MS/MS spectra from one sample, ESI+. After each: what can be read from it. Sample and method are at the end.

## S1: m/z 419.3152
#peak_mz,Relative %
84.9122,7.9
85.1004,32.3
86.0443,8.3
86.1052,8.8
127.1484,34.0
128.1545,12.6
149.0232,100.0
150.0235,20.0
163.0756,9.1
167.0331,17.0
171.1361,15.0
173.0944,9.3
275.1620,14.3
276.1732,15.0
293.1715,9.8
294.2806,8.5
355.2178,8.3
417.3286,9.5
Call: Composition C26H43O4+; not identified further. Class: Benzene and substituted derivatives. Confidence 0.98. RT 8.9 min.
Peak formulas, by exact mass: 276.1732: C17H24O3+•; 167.0331: C8H7O4+; 163.0756: C10H11O2+; 149.0232: C8H5O3+; 127.1484: C9H19+; 85.1004: C6H13+
Candidates for C26H42O4 [M+H]+, with the chance of each: Diisononyl phthalate, CC(C)CCCCCCOC(=O)c1ccccc1C(=O)OCCCCCCC(C)C, p=0.09; bis(4,6-dimethylheptan-2-yl) benzene-1,2-dicarboxylate, CC(C)CC(C)CC(C)OC(=O)c1ccccc1C(=O)OC(C)CC(C)CC(C)C, p=0.03; none of these, p=0.88

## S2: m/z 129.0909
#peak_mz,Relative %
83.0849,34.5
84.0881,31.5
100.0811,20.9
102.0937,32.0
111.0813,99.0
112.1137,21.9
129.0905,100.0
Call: Composition C7H13O2+; not identified further. Confidence 0.92. RT 2.2 min.
Peak formulas, by exact mass: 129.0905: precursor; 111.0813: C7H11O+ (loss of H2O); 83.0849: C6H11+ (loss of CH2O2)
Candidates for C7H12O2 [M+H]+, with the chance of each: CC1CCC(=O)OC1C, p=0.13; 5-propyloxolan-2-one, CCCC1CCC(=O)O1, p=0.05; none of these, p=0.82

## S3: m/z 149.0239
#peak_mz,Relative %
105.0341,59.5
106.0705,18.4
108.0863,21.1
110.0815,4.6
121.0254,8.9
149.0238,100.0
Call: Composition C8H5O3+; not identified further. Confidence 0.97. RT 8.5 min.
Peak formulas, by exact mass: 149.0238: precursor; 105.0341: C7H5O+ (loss of CO2)

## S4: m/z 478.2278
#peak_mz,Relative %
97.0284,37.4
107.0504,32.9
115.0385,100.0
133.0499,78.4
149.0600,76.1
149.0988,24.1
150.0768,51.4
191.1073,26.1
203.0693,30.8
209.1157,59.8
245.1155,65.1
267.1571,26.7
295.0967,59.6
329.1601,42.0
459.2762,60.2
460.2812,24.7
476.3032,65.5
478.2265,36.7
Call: Composition C21H36NO11+; not identified further. Class: Fatty Acyls. Confidence 0.92. RT 2.6 min.
Peak formulas, by exact mass: 478.2265: precursor; 329.1601: C16H25O7+ (loss of C5H11NO4); 203.0693: C12H11O3+; 191.1073: C12H15O2+; 150.0768: C5H12NO4+; 149.0600: C9H9O2+; 133.0499: C5H9O4+; 115.0385: C5H7O3+; 97.0284: C5H5O2+

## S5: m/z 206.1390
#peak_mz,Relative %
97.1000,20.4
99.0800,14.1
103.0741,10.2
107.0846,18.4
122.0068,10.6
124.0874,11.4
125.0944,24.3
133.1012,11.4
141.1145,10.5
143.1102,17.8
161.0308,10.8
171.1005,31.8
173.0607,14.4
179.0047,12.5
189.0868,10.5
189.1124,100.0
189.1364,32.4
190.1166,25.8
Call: Composition C9H20NO4+; not identified further. Confidence 0.99. RT 3.2 min.
Peak formulas, by exact mass: 189.1124: C9H17O4+ (loss of NH3); 171.1005: C9H15O3+ (loss of H2O + NH3); 107.0846: C8H11+ (loss of CH9NO4); 99.0800: C6H11O+ (loss of C3H9NO3)

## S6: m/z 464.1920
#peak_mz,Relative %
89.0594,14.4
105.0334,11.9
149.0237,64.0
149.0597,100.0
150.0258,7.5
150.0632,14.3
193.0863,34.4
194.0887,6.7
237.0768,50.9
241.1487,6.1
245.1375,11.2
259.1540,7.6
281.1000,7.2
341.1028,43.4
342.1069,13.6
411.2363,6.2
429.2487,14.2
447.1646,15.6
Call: C23H30NO9+; most likely C23H26O9 as [M+NH4]+. No structure assigned. Class: Benzene and substituted derivatives. Confidence 0.94. RT 4.7 min.
Peak formulas, by exact mass: 447.1646: C23H27O9+ (loss of NH3); 259.1540: C13H23O5+; 245.1375: C12H21O5+; 237.0768: C12H13O5+; 193.0863: C11H13O3+; 149.0597: C9H9O2+; 149.0237: C8H5O3+; 105.0334: C7H5O+; 89.0594: C4H9O2+
Candidates for C23H26O9 [M+NH4]+, with the chance of each: O=C(OCCOCCOC(=O)c1ccccc1C(=O)OCCOCCO)c1ccccc1 (in silico), p=0.23; none of these, p=0.77

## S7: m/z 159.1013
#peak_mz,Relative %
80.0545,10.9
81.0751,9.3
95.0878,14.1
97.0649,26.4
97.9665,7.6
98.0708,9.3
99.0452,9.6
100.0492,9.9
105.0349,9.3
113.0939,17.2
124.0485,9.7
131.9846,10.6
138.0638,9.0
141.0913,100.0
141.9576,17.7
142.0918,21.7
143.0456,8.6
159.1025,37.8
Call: Composition C8H15O3+; not identified further. Confidence 0.97. RT 1.6 min.
Peak formulas, by exact mass: 159.1025: precursor; 141.0913: C8H13O2+ (loss of H2O); 97.0649: C6H9O+ (loss of C2H6O2)

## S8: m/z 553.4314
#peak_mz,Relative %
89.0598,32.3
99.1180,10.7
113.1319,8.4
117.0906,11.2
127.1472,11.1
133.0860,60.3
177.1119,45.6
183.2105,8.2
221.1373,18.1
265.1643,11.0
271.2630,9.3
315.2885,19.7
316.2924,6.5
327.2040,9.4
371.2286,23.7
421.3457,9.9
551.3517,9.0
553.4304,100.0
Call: C29H61O9+; most likely C29H60O9 as [M+H]+. No structure assigned. Class: Organooxygen compounds. Confidence 0.94. RT 6.7 min.
Peak formulas, by exact mass: 553.4304: precursor; 371.2286: C16H35O9+ (loss of C13H26); 315.2885: C19H39O3+; 271.2630: C17H35O2+; 265.1643: C12H25O6+; 221.1373: C10H21O5+; 183.2105: C13H27+; 177.1119: C8H17O4+; 133.0860: C6H13O3+; 127.1472: C9H19+; 117.0906: C6H13O2+; 113.1319: C8H17+; 89.0598: C4H9O2+
Candidates for C29H60O9 [M+H]+, with the chance of each: CCCCCCCCCCCCCOCCOCCOCCOCCOCCOCCOCCOCCO, p=0.36; CC(C)CCCCCCCCCCOCCOCCOCCOCCOCCOCCOCCOCCO, p=0.05; none of these, p=0.59

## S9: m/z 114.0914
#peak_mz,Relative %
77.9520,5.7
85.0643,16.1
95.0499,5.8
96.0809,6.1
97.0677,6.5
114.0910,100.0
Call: C6H12NO+; most likely C6H11NO as [M+H]+. No structure assigned. Confidence 0.98. RT 1.0 min.
Peak formulas, by exact mass: 114.0910: precursor; 96.0809: C6H10N+ (loss of H2O); 85.0643: C5H9O+ (loss of CH3N)
Candidates for C6H11NO [M+H]+, with the chance of each: Caprolactam, OC1=NCCCCC1, p=0.26; 1-(azetidin-2-yl)propan-1-one, CCC(=O)C1CCN1, p=0.04; none of these, p=0.70

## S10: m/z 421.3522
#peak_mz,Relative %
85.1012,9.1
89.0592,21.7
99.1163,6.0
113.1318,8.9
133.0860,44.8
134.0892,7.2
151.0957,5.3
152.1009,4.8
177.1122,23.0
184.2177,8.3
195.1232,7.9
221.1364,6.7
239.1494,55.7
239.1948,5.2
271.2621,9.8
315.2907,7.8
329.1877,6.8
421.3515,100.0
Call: C23H49O6+; most likely C23H48O6 as [M+H]+. No structure assigned. Confidence 0.92. RT 6.7 min.
Peak formulas, by exact mass: 421.3515: precursor; 315.2907: C19H39O3+ (loss of C4H10O3); 271.2621: C17H35O2+ (loss of C6H14O4); 239.1494: C10H23O6+ (loss of C13H26); 195.1232: C8H19O5+; 151.0957: C6H15O4+; 113.1318: C8H17+; 99.1163: C7H15+; 85.1012: C6H13+
Candidates for C23H48O6 [M+H]+, with the chance of each: 2-[2-[2-[2-(2-tridecoxyethoxy)ethoxy]ethoxy]ethoxy]ethanol, CCCCCCCCCCCCCOCCOCCOCCOCCOCCO, p=0.46; CC(C)CC(C)CC(C)CC(C)COCCOCCOCCOCCOCCO, p=0.04; CC(C)CC(C)CCCC(C)CCOCCOCCOCCOCCOCCO, p=0.03; none of these, p=0.47

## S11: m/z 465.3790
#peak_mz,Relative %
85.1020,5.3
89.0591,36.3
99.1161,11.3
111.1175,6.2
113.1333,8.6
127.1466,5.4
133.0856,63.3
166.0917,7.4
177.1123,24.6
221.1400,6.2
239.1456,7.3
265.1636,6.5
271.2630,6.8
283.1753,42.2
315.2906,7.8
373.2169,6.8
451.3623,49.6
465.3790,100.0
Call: C25H53O7+; most likely C25H52O7 as [M+H]+. No structure assigned. Confidence 0.95. RT 6.7 min.
Peak formulas, by exact mass: 465.3790: precursor; 451.3623: C24H51O7+ (loss of CH2); 315.2906: C19H39O3+ (loss of C6H14O4); 283.1753: C12H27O7+ (loss of C13H26); 271.2630: C17H35O2+ (loss of C8H18O5); 265.1636: C12H25O6+; 113.1333: C8H17+; 111.1175: C8H15+; 99.1161: C7H15+; 85.1020: C6H13+
Candidates for C25H52O7 [M+H]+, with the chance of each: CCCCCCCCCCCCCOCCOCCOCCOCCOCCOCCO, p=0.34; CC(C)CCCCCCCCCCOCCOCCOCCOCCOCCOCCO, p=0.13; none of these, p=0.53

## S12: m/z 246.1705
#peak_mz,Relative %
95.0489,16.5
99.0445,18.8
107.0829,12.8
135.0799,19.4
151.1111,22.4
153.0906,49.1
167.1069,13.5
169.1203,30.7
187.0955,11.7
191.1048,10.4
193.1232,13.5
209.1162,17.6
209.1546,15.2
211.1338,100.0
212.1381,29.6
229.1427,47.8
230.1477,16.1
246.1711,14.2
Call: C12H24NO4+; most likely C12H20O4 as [M+NH4]+. No structure assigned. Confidence 0.94. RT 2.4 min.
Peak formulas, by exact mass: 246.1711: precursor; 229.1427: C12H21O4+ (loss of NH3); 211.1338: C12H19O3+ (loss of H2O + NH3); 193.1232: C12H17O2+ (loss of 2 H2O + NH3); 187.0955: C9H15O4+ (loss of C3H9N); 167.1069: C10H15O2+ (loss of C2H9NO2); 153.0906: C9H13O2+ (loss of C3H11NO2); 151.1111: C10H15O+ (loss of C2H9NO3); 135.0799: C9H11O+ (loss of C3H13NO3); 99.0445: C5H7O2+ (loss of C7H17NO2); 95.0489: C6H7O+ (loss of C6H17NO3)

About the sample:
Sample origin: Homo sapiens
Instrument: maXis
Preparation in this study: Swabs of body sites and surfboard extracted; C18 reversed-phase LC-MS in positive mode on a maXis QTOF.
Material: skin swab: Foot
Method: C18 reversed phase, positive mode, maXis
Study: Surferbiome Ireland
Accession: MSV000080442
